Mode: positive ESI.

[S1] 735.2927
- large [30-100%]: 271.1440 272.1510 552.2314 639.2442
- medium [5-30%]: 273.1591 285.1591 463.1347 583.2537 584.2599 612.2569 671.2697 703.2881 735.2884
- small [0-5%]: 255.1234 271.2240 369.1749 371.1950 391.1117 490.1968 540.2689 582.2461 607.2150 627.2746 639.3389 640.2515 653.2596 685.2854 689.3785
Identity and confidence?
Unassigned. Elutes at 3.3 min.

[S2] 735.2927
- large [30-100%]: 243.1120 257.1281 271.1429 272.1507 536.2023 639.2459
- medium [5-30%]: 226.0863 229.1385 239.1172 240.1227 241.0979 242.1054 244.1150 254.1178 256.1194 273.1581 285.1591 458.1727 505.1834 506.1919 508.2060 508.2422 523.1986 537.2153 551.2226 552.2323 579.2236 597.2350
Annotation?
Unknown. Elutes at 3.3 min.

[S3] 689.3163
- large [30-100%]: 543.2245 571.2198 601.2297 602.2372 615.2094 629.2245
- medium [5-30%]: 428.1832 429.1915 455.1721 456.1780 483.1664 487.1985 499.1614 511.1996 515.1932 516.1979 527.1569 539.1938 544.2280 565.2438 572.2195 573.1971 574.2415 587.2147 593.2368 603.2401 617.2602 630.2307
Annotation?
Formula only (level 4): C34H38F2N10O4, [M+H]+. Elutes at 3.7 min.
Peaks:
  629.2245 = C31H29F2N9O4+•
  615.2094 = C30H27F2N9O4+•
  602.2372 = C34H28F2N8O+•
  601.2297 = C30H29F2N9O3+•
  593.2368 = C32H30FN8O3+ (C2H9FN2O lost)
  587.2147 = C29H27F2N9O3+•
  572.2195 = C30H28F2N7O3+
  571.2198 = C29H28FN8O4+
  527.1569 = C26H20FN8O4+

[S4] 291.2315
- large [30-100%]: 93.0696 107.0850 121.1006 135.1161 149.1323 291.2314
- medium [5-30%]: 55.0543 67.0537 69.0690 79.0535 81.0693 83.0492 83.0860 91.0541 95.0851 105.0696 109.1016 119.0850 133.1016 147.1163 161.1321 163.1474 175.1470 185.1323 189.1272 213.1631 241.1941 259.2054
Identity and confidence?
Composition C19H31O2+; not identified further. Confidence 1.00. Elutes at 3.7 min.
Peaks:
  291.2314 = precursor
  259.2054 = C18H27O+ (CH4O lost)
  241.1941 = C18H25+ (CH6O2 lost)
  213.1631 = C16H21+ (C3H10O2 lost)
  189.1272 = C13H17O+
  175.1470 = C13H19+
  163.1474 = C12H19+
  161.1321 = C12H17+
  149.1323 = C11H17+
  147.1163 = C11H15+
  135.1161 = C10H15+
  133.1016 = C10H13+
  121.1006 = C9H13+
  119.0850 = C9H11+
  109.1016 = C8H13+
  107.0850 = C8H11+
  105.0696 = C8H9+
  95.0851 = C7H11+
  93.0696 = C7H9+
  91.0541 = C7H7+
  83.0860 = C6H11+
  83.0492 = C5H7O+
  81.0693 = C6H9+
  79.0535 = C6H7+
  69.0690 = C5H9+
  67.0537 = C5H7+
  55.0543 = C4H7+

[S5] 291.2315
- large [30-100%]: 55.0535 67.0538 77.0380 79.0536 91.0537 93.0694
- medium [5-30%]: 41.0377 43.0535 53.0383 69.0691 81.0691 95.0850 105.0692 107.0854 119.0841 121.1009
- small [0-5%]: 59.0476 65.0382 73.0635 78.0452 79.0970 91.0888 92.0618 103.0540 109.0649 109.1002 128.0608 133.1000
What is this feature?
C19H31O2+; most likely C19H30O2 as [M+H]+. No structure assigned. Confidence 0.87. Elutes at 3.7 min.
Peaks:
  121.1009 = C9H13+
  119.0841 = C9H11+
  107.0854 = C8H11+
  105.0692 = C8H9+
  95.0850 = C7H11+
  93.0694 = C7H9+
  91.0537 = C7H7+
  81.0691 = C6H9+
  79.0536 = C6H7+
  77.0380 = C6H5+
  69.0691 = C5H9+
  67.0538 = C5H7+
  55.0535 = C4H7+
  53.0383 = C4H5+
  43.0535 = C3H7+
  41.0377 = C3H5+

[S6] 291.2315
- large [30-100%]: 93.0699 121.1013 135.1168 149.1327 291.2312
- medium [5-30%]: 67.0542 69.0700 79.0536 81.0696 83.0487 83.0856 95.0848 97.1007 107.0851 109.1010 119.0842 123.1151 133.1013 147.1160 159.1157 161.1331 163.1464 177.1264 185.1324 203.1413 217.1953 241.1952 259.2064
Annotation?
Composition C19H31O2+; not identified further. Confidence 1.00. Elutes at 3.7 min.
Peaks:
  291.2312 = precursor
  259.2064 = C18H27O+ (CH4O lost)
  241.1952 = C18H25+ (CH6O2 lost)
  217.1953 = C16H25+ (C3H6O2 lost)
  203.1413 = C14H19O+ (C5H12O lost)
  177.1264 = C12H17O+
  161.1331 = C12H17+
  159.1157 = C12H15+
  149.1327 = C11H17+
  147.1160 = C11H15+
  135.1168 = C10H15+
  133.1013 = C10H13+
  121.1013 = C9H13+
  119.0842 = C9H11+
  109.1010 = C8H13+
  107.0851 = C8H11+
  97.1007 = C7H13+
  95.0848 = C7H11+
  93.0699 = C7H9+
  83.0856 = C6H11+
  83.0487 = C5H7O+
  81.0696 = C6H9+
  79.0536 = C6H7+
  69.0700 = C5H9+
  67.0542 = C5H7+

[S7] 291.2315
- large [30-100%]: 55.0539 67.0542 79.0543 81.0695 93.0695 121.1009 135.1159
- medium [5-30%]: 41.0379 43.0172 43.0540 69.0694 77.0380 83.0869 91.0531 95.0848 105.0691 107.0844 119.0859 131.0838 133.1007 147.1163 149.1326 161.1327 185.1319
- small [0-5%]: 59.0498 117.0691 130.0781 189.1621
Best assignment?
Composition C19H31O2+; not identified further. Likely class: Fatty Acyls. Confidence 1.00. Elutes at 3.7 min.
Peaks:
  161.1327 = C12H17+
  149.1326 = C11H17+
  147.1163 = C11H15+
  135.1159 = C10H15+
  133.1007 = C10H13+
  121.1009 = C9H13+
  119.0859 = C9H11+
  117.0691 = C9H9+
  107.0844 = C8H11+
  105.0691 = C8H9+
  95.0848 = C7H11+
  93.0695 = C7H9+
  91.0531 = C7H7+
  81.0695 = C6H9+
  79.0543 = C6H7+
  77.0380 = C6H5+
  69.0694 = C5H9+
  67.0542 = C5H7+
  59.0498 = C3H7O+
  55.0539 = C4H7+
  43.0540 = C3H7+
  43.0172 = C2H3O+
  41.0379 = C3H5+

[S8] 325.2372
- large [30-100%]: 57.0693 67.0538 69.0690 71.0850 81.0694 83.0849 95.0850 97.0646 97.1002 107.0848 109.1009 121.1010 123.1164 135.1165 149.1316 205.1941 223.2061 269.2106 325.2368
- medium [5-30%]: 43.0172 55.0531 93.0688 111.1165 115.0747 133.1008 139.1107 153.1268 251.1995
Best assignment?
Composition C19H33O4+; not identified further. Confidence 0.99. Elutes at 3.7 min.
Peaks:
  325.2368 = precursor
  269.2106 = C16H29O3+ (C3H4O lost)
  251.1995 = C16H27O2+ (C3H6O2 lost)
  223.2061 = C15H27O+
  205.1941 = C15H25+
  153.1268 = C10H17O+
  149.1316 = C11H17+
  139.1107 = C9H15O+
  135.1165 = C10H15+
  133.1008 = C10H13+
  123.1164 = C9H15+
  121.1010 = C9H13+
  115.0747 = C6H11O2+
  111.1165 = C8H15+
  109.1009 = C8H13+
  107.0848 = C8H11+
  97.1002 = C7H13+
  97.0646 = C6H9O+
  95.0850 = C7H11+
  93.0688 = C7H9+
  83.0849 = C6H11+
  81.0694 = C6H9+
  71.0850 = C5H11+
  69.0690 = C5H9+
  67.0538 = C5H7+
  57.0693 = C4H9+
  55.0531 = C4H7+
  43.0172 = C2H3O+

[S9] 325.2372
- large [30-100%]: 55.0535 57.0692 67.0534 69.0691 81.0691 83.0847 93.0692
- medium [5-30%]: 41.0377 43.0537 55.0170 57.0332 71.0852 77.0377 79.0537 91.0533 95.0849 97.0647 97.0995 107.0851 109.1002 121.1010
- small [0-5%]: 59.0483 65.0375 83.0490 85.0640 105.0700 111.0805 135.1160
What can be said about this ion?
Composition C19H33O4+; not identified further. Confidence 0.99. Elutes at 3.7 min.
Peaks:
  135.1160 = C10H15+
  121.1010 = C9H13+
  109.1002 = C8H13+
  107.0851 = C8H11+
  97.0647 = C6H9O+
  95.0849 = C7H11+
  93.0692 = C7H9+
  91.0533 = C7H7+
  83.0847 = C6H11+
  83.0490 = C5H7O+
  81.0691 = C6H9+
  79.0537 = C6H7+
  77.0377 = C6H5+
  71.0852 = C5H11+
  69.0691 = C5H9+
  67.0534 = C5H7+
  59.0483 = C3H7O+
  57.0692 = C4H9+
  57.0332 = C3H5O+
  55.0535 = C4H7+
  55.0170 = C3H3O+
  43.0537 = C3H7+
  41.0377 = C3H5+

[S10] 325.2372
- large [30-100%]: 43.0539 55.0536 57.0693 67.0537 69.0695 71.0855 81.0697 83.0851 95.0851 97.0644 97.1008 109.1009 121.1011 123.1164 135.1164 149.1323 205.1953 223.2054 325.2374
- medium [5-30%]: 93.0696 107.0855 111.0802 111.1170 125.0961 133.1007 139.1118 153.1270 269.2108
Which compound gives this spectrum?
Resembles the [M+H-H2O]+ spectrum of MG 16:1 (m/z 311.2581); the precursor differs by +O -H2. (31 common, 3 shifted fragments) That gives C19H33O4+. Probably CH2 oxidized to a carbonyl; the site is not known. The link is tentative. Elutes at 3.7 min.
Peaks:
  325.2374 = precursor
  153.1270 = C10H17O+
  149.1323 = C11H17+
  139.1118 = C9H15O+
  135.1164 = C10H15+
  125.0961 = C8H13O+
  123.1164 = C9H15+
  121.1011 = C9H13+
  111.1170 = C8H15+
  111.0802 = C7H11O+
  109.1009 = C8H13+
  107.0855 = C8H11+
  97.1008 = C7H13+
  97.0644 = C6H9O+
  95.0851 = C7H11+
  93.0696 = C7H9+
  83.0851 = C6H11+
  81.0697 = C6H9+
  71.0855 = C5H11+
  69.0695 = C5H9+
  67.0537 = C5H7+
  57.0693 = C4H9+
  55.0536 = C4H7+

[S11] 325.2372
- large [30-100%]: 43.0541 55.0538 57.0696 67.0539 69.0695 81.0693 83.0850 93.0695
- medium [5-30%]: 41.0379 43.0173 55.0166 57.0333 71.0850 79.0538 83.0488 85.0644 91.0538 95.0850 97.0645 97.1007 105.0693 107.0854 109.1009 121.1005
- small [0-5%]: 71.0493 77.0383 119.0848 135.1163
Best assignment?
Level 3: related to the [M+H-H2O]+ ion of Prostaglandin H1, CCCCCC(O)C=CC1C2CC(OO2)C1CCCCCCC(=O)O, with -C (-12.0000 Da). (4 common, 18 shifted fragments) Ion formula C19H33O4+. Treat the relationship as a lead only. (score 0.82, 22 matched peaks). Elutes at 3.7 min.
Peaks:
  135.1163 = C10H15+
  121.1005 = C9H13+
  119.0848 = C9H11+
  109.1009 = C8H13+
  107.0854 = C8H11+
  105.0693 = C8H9+
  97.1007 = C7H13+
  97.0645 = C6H9O+
  95.0850 = C7H11+
  93.0695 = C7H9+
  91.0538 = C7H7+
  85.0644 = C5H9O+
  83.0850 = C6H11+
  81.0693 = C6H9+
  79.0538 = C6H7+
  71.0850 = C5H11+
  69.0695 = C5H9+
  67.0539 = C5H7+
  57.0696 = C4H9+
  55.0538 = C4H7+
  43.0541 = C3H7+

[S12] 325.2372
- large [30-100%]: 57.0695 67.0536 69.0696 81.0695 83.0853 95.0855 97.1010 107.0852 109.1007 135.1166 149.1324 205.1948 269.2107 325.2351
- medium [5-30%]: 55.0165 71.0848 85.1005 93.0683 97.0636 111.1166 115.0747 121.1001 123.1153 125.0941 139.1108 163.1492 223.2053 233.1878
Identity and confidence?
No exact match. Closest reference: MG 16:1 ([M+H-H2O]+ 311.2581), shifted by +13.9793 (+O -H2). 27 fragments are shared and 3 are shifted. That gives C19H33O4+. Probably CH2 oxidized to a carbonyl; the site is not known. The link is tentative. Elutes at 3.8 min.
Peaks:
  325.2351 = precursor
  233.1878 = C16H25O+ (C3H8O3 lost)
  149.1324 = C11H17+
  139.1108 = C9H15O+
  135.1166 = C10H15+
  123.1153 = C9H15+
  121.1001 = C9H13+
  111.1166 = C8H15+
  109.1007 = C8H13+
  107.0852 = C8H11+
  97.1010 = C7H13+
  97.0636 = C6H9O+
  95.0855 = C7H11+
  85.1005 = C6H13+
  83.0853 = C6H11+
  81.0695 = C6H9+
  71.0848 = C5H11+
  69.0696 = C5H9+
  67.0536 = C5H7+
  57.0695 = C4H9+

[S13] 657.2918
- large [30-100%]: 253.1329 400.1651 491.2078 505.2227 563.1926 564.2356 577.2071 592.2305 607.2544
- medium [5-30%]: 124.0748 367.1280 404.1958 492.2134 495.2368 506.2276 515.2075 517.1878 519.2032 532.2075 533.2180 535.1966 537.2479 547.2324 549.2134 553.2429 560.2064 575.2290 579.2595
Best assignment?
C36H41N4O8+; most likely C36H40N4O8 as [M+H]+. No structure assigned. Likely class: Tetrapyrroles and derivatives. Confidence 0.98. Elutes at 3.9 min.
Peaks:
  607.2544 = C35H35N4O6+ (CH6O2 lost)
  579.2595 = C34H35N4O5+ (C2H6O3 lost)
  577.2071 = C33H29N4O6+ (C3H12O2 lost)
  575.2290 = C34H31N4O5+ (C2H10O3 lost)
  563.1926 = C34H29NO7+•
  560.2064 = C35H30NO6+ (CH11N3O2 lost)
  553.2429 = C32H33N4O5+
  549.2134 = C34H31NO6+•
  404.1958 = C24H26N3O3+
  400.1651 = C24H22N3O3+
  367.1280 = C20H19N2O5+
  253.1329 = C16H17N2O+
  124.0748 = C7H10NO+

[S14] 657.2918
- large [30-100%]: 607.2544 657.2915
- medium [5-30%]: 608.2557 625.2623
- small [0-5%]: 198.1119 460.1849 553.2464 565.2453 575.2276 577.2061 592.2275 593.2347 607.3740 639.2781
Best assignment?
C36H41N4O8+; most likely C36H40N4O8 as [M+H]+. No structure assigned. Likely class: Tetrapyrroles and derivatives. Confidence 0.99. Elutes at 3.9 min.
Peaks:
  657.2915 = precursor
  625.2623 = C35H37N4O7+ (CH4O lost)
  607.2544 = C35H35N4O6+ (CH6O2 lost)
  593.2347 = C34H33N4O6+ (C2H8O2 lost)
  460.1849 = C26H26N3O5+

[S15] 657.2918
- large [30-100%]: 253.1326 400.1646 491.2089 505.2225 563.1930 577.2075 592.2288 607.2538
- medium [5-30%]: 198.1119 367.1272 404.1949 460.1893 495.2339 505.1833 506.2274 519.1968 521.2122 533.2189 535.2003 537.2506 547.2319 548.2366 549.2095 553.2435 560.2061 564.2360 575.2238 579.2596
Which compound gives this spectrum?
C36H41N4O8+; most likely C36H40N4O8 as [M+H]+. No structure assigned. Likely class: Tetrapyrroles and derivatives. Confidence 0.97. Elutes at 3.9 min.
Peaks:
  607.2538 = C35H35N4O6+ (CH6O2 lost)
  579.2596 = C34H35N4O5+ (C2H6O3 lost)
  577.2075 = C33H29N4O6+ (C3H12O2 lost)
  563.1930 = C34H29NO7+•
  560.2061 = C35H30NO6+ (CH11N3O2 lost)
  553.2435 = C32H33N4O5+
  521.2122 = C30H33O8+
  519.1968 = C30H31O8+
  505.1833 = C29H29O8+
  495.2339 = C29H35O7+
  460.1893 = C31H26NO3+
  404.1949 = C24H26N3O3+
  400.1646 = C24H22N3O3+
  367.1272 = C20H19N2O5+
  253.1326 = C16H17N2O+
  198.1119 = C10H16NO3+

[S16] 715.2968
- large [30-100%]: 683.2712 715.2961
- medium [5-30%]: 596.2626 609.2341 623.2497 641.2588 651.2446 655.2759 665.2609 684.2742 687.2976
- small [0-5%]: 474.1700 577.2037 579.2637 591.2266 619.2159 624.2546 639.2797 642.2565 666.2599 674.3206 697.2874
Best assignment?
C38H43N4O10+; most likely C38H42N4O10 as [M+H]+. No structure assigned. Likely class: Tetrapyrroles and derivatives. Confidence 0.90. Elutes at 4.1 min.
Peaks:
  715.2961 = precursor
  687.2976 = C37H43N4O9+ (CO lost)
  683.2712 = C37H39N4O9+ (CH4O lost)
  665.2609 = C37H37N4O8+ (CH6O2 lost)
  655.2759 = C36H39N4O8+ (C2H4O2 lost)
  651.2446 = C36H35N4O8+ (C2H8O2 lost)
  641.2588 = C35H37N4O8+ (C3H6O2 lost)
  623.2497 = C35H35N4O7+ (C3H8O3 lost)
  609.2341 = C34H33N4O7+
Possible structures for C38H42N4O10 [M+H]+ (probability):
  COC(=O)CCc1c(C)c2cc3nc(cc4nc(cc5[nH]c(cc1[nH]2)c(CCC(=O)OC)c5C)C(C)(CC(=O)OC)C4=O)C(C)(CC(=O)OC)C3=O (13%)
  COC(=O)CCc1c(CC(=O)OC)c2cc3nc(cc4nc(cc5[nH]c(cc1[nH]2)c(CCC(=O)OC)c5CC(=O)OC)C(C)(C)C4=O)C(C)(C)C3=O (4%)
  other (83%)

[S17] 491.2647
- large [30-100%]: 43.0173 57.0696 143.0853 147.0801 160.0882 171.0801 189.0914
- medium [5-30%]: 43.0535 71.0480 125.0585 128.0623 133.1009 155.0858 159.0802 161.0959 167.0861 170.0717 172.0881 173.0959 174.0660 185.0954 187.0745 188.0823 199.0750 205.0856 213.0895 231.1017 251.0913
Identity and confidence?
Composition C27H39O8+; not identified further. Confidence 0.93. Elutes at 4.2 min.
Peaks:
  251.0913 = C13H15O5+
  231.1017 = C14H15O3+
  213.0895 = C14H13O2+
  205.0856 = C12H13O3+
  199.0750 = C13H11O2+
  189.0914 = C12H13O2+
  188.0823 = C12H12O2+•
  187.0745 = C12H11O2+
  185.0954 = C13H13O+
  173.0959 = C12H13O+
  171.0801 = C12H11O+
  170.0717 = C12H10O+•
  167.0861 = C13H11+
  161.0959 = C11H13O+
  160.0882 = C11H12O+•
  159.0802 = C11H11O+
  155.0858 = C12H11+
  147.0801 = C10H11O+
  143.0853 = C11H11+
  133.1009 = C10H13+
  128.0623 = C10H8+•
  125.0585 = C7H9O2+
  71.0480 = C4H7O+
  57.0696 = C4H9+
  43.0535 = C3H7+
  43.0173 = C2H3O+

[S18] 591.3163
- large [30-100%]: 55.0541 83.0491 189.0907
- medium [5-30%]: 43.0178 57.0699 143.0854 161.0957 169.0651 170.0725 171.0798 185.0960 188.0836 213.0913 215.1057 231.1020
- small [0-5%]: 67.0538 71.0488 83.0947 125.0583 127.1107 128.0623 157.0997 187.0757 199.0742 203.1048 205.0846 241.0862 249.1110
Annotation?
Composition C32H47O10+; not identified further. Confidence 0.97. Elutes at 4.2 min.
Peaks:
  249.1110 = C14H17O4+
  231.1020 = C14H15O3+
  215.1057 = C14H15O2+
  213.0913 = C14H13O2+
  203.1048 = C13H15O2+
  189.0907 = C12H13O2+
  185.0960 = C13H13O+
  171.0798 = C12H11O+
  169.0651 = C12H9O+
  161.0957 = C11H13O+
  143.0854 = C11H11+
  83.0491 = C5H7O+
  71.0488 = C4H7O+
  57.0699 = C4H9+
  55.0541 = C4H7+
  43.0178 = C2H3O+

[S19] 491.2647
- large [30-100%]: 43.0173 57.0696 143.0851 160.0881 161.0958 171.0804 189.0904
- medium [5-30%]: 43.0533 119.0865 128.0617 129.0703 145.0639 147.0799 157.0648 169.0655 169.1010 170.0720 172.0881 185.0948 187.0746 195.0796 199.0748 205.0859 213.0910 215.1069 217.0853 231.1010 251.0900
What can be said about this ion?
Composition C27H39O8+; not identified further. Confidence 0.93. Elutes at 4.3 min.
Peaks:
  251.0900 = C13H15O5+
  231.1010 = C14H15O3+
  217.0853 = C13H13O3+
  215.1069 = C14H15O2+
  213.0910 = C14H13O2+
  205.0859 = C12H13O3+
  199.0748 = C13H11O2+
  195.0796 = C14H11O+
  189.0904 = C12H13O2+
  187.0746 = C12H11O2+
  185.0948 = C13H13O+
  172.0881 = C12H12O+•
  171.0804 = C12H11O+
  169.1010 = C13H13+
  169.0655 = C12H9O+
  161.0958 = C11H13O+
  160.0881 = C11H12O+•
  157.0648 = C11H9O+
  147.0799 = C10H11O+
  145.0639 = C10H9O+
  143.0851 = C11H11+
  129.0703 = C10H9+
  128.0617 = C10H8+•
  57.0696 = C4H9+
  43.0533 = C3H7+
  43.0173 = C2H3O+

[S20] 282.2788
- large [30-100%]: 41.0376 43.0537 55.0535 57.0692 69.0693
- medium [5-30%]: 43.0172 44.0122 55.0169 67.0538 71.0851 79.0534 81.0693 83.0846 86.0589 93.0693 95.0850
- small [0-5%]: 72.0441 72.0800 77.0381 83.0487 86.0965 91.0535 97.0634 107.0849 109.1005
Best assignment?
C18H36NO+; most likely C18H35NO as [M+H]+. No structure assigned. Confidence 0.96. Elutes at 4.5 min.
Peaks:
  107.0849 = C8H11+
  95.0850 = C7H11+
  93.0693 = C7H9+
  86.0589 = C4H8NO+
  83.0846 = C6H11+
  81.0693 = C6H9+
  79.0534 = C6H7+
  77.0381 = C6H5+
  72.0441 = C3H6NO+
  71.0851 = C5H11+
  69.0693 = C5H9+
  67.0538 = C5H7+
  57.0692 = C4H9+
  55.0535 = C4H7+
  55.0169 = C3H3O+
  44.0122 = CH2NO+
  43.0537 = C3H7+
  43.0172 = C2H3O+
  41.0376 = C3H5+

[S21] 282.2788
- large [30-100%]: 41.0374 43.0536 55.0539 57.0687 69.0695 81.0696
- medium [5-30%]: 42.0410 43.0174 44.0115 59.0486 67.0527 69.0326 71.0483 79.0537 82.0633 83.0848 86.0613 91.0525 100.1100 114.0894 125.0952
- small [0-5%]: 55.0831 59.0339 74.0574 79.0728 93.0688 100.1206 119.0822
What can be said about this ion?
Composition C18H36NO+; not identified further. Confidence 1.00. Elutes at 4.6 min.
Peaks:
  125.0952 = C8H13O+
  83.0848 = C6H11+
  81.0696 = C6H9+
  79.0537 = C6H7+
  71.0483 = C4H7O+
  69.0695 = C5H9+
  69.0326 = C4H5O+
  59.0486 = C3H7O+
  57.0687 = C4H9+
  55.0539 = C4H7+
  43.0536 = C3H7+
  43.0174 = C2H3O+
  41.0374 = C3H5+

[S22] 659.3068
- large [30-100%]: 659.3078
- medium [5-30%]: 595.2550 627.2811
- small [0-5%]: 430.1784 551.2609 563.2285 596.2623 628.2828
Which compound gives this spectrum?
C36H43N4O8+; most likely C36H42N4O8 as [M+H]+. No structure assigned. Likely class: Tetrapyrroles and derivatives. Confidence 0.97. Elutes at 4.8 min.
Peaks:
  659.3078 = precursor
  627.2811 = C35H39N4O7+ (CH4O lost)
  595.2550 = C34H35N4O6+ (C2H8O2 lost)
  563.2285 = C33H31N4O5+ (C3H12O3 lost)
Possible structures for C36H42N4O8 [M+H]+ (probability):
  CCc1c(C)c2[nH]c1=Cc1[nH]c(c(C(=O)OC)c1C)C(CC(=O)OC)=C1NC(=Cc3[nH]c(c(C(=O)O)c3C)C=2)C(C)C1CCC(=O)OC (15%)
  other (85%)

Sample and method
Species: Thapsia garganica
Preparation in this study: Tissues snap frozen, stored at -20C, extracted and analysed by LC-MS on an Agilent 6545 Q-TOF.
Study: Thapsia Chemical Defense
